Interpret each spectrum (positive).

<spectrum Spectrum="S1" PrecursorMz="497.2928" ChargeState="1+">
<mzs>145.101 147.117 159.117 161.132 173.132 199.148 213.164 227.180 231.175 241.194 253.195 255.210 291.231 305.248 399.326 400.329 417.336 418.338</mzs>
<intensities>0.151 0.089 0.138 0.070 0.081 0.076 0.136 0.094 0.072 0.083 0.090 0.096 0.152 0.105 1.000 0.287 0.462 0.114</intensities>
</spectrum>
Composition C27H45O6S+; not identified further. Likely class: Steroids and steroid derivatives. Observed at 4.7 min.
Peak assignments: 145.101 C11H13+ | 147.117 C11H15+ | 159.117 C12H15+ | 161.132 C12H17+ | 173.132 C13H17+ | 199.148 C15H19+ | 213.164 C16H21+ | 227.180 C17H23+ | 231.175 C16H23O+ | 253.195 C19H25+ | 255.210 C19H27+ | 291.231 C19H31O2+ | 305.248 C20H33O2+ | 399.326 C27H43O2+ loss of H2O4S | 417.336 C27H45O3+ loss of SO3

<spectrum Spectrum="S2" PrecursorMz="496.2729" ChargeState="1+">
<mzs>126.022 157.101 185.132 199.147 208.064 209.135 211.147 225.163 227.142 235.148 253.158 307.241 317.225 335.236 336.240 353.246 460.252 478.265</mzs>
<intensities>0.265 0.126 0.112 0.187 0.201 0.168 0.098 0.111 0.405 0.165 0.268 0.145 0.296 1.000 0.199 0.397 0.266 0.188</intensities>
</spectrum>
Composition C26H42NO6S+; not identified further. Likely class: Steroids and steroid derivatives. Observed at 3.9 min.
Peak assignments: 126.022 C2H8NO3S+ | 157.101 C12H13+ | 185.132 C14H17+ | 199.147 C15H19+ | 208.064 C7H14NO4S+ | 225.163 C17H21+ | 227.142 C16H19O+ | 235.148 C18H19+ | 253.158 C18H21O+ | 307.241 C23H31+ | 335.236 C24H31O+ | 353.246 C24H33O2+ | 460.252 C26H38NO4S+ loss of 2 H2O

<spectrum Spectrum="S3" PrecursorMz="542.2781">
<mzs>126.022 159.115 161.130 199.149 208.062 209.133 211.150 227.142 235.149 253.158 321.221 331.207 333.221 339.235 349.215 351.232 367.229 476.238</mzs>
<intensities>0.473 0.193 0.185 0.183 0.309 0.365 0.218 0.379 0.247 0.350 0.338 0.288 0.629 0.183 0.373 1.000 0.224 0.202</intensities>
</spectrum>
No annotation. Observed at 4.4 min.

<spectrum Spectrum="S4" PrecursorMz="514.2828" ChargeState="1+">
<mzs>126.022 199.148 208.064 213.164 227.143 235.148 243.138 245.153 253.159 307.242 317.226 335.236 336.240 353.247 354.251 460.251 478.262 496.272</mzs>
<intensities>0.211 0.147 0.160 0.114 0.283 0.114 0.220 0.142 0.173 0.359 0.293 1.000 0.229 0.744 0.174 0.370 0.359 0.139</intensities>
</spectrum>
Composition C26H44NO7S+; not identified further. Likely class: Steroids and steroid derivatives. Observed at 3.9 min.
Peak assignments: 126.022 C2H8NO3S+ | 199.148 C15H19+ | 208.064 C7H14NO4S+ | 213.164 C16H21+ | 227.143 C16H19O+ | 235.148 C18H19+ | 243.138 C16H19O2+ | 245.153 C16H21O2+ | 253.159 C18H21O+ | 307.242 C23H31+ | 317.226 C24H29+ | 335.236 C24H31O+ | 353.247 C24H33O2+ | 460.251 C26H38NO4S+ loss of 3 H2O | 478.262 C26H40NO5S+ loss of 2 H2O | 496.272 C26H42NO6S+ loss of H2O

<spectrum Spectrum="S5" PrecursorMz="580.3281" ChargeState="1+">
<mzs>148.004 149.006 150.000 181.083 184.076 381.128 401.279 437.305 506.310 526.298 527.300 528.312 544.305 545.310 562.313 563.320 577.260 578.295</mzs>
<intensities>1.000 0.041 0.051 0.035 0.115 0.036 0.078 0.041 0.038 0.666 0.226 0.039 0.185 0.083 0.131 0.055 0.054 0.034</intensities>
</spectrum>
Ion C29H51NNaO7S+, likely [M+Na]+ of C29H51NO7S; structure open. Likely class: Steroids and steroid derivatives. Observed at 4.8 min.
Peak assignments: 437.305 C24H46NaO3S+
Ranked candidates for C29H51NO7S [M+Na]+: CC(CCCC(C)C1CCC2C3C(O)CC4CC(O)CCC4(C)C3CC(O)C12C)C(=O)NCCS(=O)(=O)O, p=0.30 | none of these, p=0.70

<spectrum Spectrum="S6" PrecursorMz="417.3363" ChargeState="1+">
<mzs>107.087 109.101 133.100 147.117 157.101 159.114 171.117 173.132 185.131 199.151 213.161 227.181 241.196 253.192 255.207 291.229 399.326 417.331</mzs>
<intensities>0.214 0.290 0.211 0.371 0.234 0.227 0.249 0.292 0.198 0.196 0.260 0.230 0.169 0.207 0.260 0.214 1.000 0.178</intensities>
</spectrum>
Formula only (level 4): ion C27H45O3+; adduct uncertain. Co-elutes with S1, which gives this ion as a fragment: possibly formed in the source. Observed at 4.7 min.
Peak assignments: 109.101 C8H13+ | 147.117 C11H15+ | 157.101 C12H13+ | 171.117 C13H15+ | 173.132 C13H17+ | 399.326 C27H43O2+ loss of H2O

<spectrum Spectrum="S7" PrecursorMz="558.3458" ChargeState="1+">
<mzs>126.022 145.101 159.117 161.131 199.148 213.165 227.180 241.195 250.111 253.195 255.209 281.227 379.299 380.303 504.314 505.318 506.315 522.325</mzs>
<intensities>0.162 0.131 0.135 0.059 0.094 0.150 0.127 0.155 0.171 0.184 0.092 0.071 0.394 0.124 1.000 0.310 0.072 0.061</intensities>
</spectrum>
Level 3: related to the [M+H]+ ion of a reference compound, CC(CCC(=O)NCCS(=O)(=O)O)C1C(O)CC2C3C(O)CC4CC(O)CCC4(C)C3CCC21C, with +C3H6 (+42.0470 Da). So [M+H]+ of C29H51NO7S. The formula is firmer than the structure. Observed at 4.8 min.
Peak assignments: 126.022 C2H8NO3S+ | 145.101 C11H13+ | 159.117 C12H15+ | 199.148 C15H19+ | 213.165 C16H21+ | 227.180 C17H23+ | 241.195 C18H25+ | 250.111 C10H20NO4S+ | 253.195 C19H25+ | 281.227 C21H29+ | 379.299 C27H39O+ | 504.314 C29H46NO4S+ loss of 3 H2O | 506.315 C25H48NO7S+ loss of C4H4

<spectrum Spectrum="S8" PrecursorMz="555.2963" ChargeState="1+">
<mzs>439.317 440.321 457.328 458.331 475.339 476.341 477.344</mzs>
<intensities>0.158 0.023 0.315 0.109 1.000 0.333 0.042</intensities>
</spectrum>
Composition C27H48NaO8S+; not identified further. Likely class: Steroids and steroid derivatives. Observed at 4.7 min.
Peak assignments: 457.328 C27H46NaO4+ loss of H2O4S | 475.339 C27H48NaO5+ loss of SO3

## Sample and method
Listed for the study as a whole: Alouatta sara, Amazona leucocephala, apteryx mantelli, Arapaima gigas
MS platform: maXis
Run details: method: Kinetex Polar C18, qTOF maXis, positive mode; extract: methanol, 6x diluted
Data set: FB-IIN-GNPS Bile acids animal extracts 88 pos
Accession: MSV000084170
